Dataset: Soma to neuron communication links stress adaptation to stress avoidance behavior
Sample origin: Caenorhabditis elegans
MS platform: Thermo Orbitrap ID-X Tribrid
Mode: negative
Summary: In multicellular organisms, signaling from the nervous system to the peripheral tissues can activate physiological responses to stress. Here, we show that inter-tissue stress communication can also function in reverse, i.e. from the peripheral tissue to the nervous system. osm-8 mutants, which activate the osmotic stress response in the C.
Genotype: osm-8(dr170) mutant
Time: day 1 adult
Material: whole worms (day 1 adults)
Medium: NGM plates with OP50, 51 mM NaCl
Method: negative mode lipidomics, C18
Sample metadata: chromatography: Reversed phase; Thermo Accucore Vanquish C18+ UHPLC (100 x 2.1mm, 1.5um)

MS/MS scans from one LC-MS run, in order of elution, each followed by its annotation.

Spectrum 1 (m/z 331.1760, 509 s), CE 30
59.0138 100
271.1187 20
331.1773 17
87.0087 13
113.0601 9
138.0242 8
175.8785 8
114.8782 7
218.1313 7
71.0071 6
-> Ion formula C16H27O7-; adduct and structure open.
Peak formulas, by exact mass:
  59.0138: C2H3O2-
  87.0087: C3H3O3-
  113.0601: C6H9O2-
  271.1187: C13H19O6- (loss of C3H8O)
  331.1773: precursor

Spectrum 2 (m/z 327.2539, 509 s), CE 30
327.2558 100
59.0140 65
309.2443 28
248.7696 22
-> Ion formula C19H35O4-; adduct and structure open.
Peak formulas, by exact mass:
  59.0140: C2H3O2-
  309.2443: C19H33O3- (loss of H2O)
  327.2558: precursor

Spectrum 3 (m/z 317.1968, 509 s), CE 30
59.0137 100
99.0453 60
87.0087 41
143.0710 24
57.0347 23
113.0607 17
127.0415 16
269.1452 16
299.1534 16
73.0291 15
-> Ion formula C16H29O6-; adduct and structure open.
Peak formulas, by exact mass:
  57.0347: C3H5O-
  59.0137: C2H3O2-
  73.0291: C3H5O2-
  87.0087: C3H3O3-
  99.0453: C5H7O2-
  113.0607: C6H9O2-
  143.0710: C7H11O3-

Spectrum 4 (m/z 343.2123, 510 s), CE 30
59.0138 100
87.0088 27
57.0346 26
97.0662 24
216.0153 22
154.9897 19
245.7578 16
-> Ion formula C18H31O6-; adduct and structure open.
Peak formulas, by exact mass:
  57.0346: C3H5O-
  59.0138: C2H3O2-
  87.0088: C3H3O3-
  97.0662: C6H9O-

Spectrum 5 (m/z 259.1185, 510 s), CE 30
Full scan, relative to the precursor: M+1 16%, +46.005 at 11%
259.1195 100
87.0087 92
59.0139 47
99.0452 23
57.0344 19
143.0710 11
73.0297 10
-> Ion formula C12H19O6-; adduct and structure open.
Peak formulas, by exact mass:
  57.0344: C3H5O-
  59.0139: C2H3O2-
  73.0297: C3H5O2-
  87.0087: C3H3O3-
  99.0452: C5H7O2-
  143.0710: C7H11O3-
  259.1195: precursor

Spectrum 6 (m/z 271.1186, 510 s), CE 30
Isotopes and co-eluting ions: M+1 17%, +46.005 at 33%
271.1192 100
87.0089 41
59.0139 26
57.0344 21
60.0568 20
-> Ion formula C13H19O6-; adduct and structure open.
Peak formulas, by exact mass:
  57.0344: C3H5O-
  59.0139: C2H3O2-
  87.0089: C3H3O3-
  271.1192: precursor

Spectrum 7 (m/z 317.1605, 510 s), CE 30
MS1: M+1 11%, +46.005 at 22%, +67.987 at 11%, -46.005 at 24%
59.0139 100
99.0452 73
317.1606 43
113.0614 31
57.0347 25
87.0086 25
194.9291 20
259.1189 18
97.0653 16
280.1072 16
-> Ion formula C15H25O7-; adduct and structure open.
Peak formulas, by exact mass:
  57.0347: C3H5O-
  59.0139: C2H3O2-
  87.0086: C3H3O3-
  97.0653: C6H9O-
  99.0452: C5H7O2-
  113.0614: C6H9O2-
  259.1189: C12H19O6- (loss of C3H6O)
  317.1606: precursor

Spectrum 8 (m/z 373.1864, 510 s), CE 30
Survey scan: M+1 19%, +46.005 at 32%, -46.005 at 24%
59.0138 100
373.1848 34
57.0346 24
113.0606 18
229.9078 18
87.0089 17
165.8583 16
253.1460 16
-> Ion formula C18H29O8-; adduct and structure open.
Peak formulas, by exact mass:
  57.0346: C3H5O-
  59.0138: C2H3O2-
  87.0089: C3H3O3-
  113.0606: C6H9O2-
  373.1848: precursor

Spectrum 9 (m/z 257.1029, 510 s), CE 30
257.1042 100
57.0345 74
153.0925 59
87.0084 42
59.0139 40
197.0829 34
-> Ion formula C12H17O6-; adduct and structure open.
Peak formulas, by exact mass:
  57.0345: C3H5O-
  59.0139: C2H3O2-
  87.0084: C3H3O3-
  153.0925: C9H13O2-
  197.0829: C10H13O4- (loss of C2H4O2)
  257.1042: precursor

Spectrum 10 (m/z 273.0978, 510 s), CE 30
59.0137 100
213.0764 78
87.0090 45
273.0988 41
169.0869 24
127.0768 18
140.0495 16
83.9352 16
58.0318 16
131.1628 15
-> Ion formula C12H17O7-; adduct and structure open.
Peak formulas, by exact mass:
  59.0137: C2H3O2-
  87.0090: C3H3O3-
  127.0768: C7H11O2-
  169.0869: C9H13O3-
  213.0764: C10H13O5- (loss of C2H4O2)
  273.0988: precursor

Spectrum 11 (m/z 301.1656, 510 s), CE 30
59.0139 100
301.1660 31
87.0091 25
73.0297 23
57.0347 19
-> Ion formula C15H25O6-; adduct and structure open.
Peak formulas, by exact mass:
  57.0347: C3H5O-
  59.0139: C2H3O2-
  73.0297: C3H5O2-
  87.0091: C3H3O3-
  301.1660: precursor

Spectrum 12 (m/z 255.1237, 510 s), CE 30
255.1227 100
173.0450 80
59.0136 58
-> Ion formula C13H19O5-; adduct and structure open.
Peak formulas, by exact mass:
  59.0136: C2H3O2-
  173.0450: C7H9O5- (loss of C6H10)
  255.1227: precursor
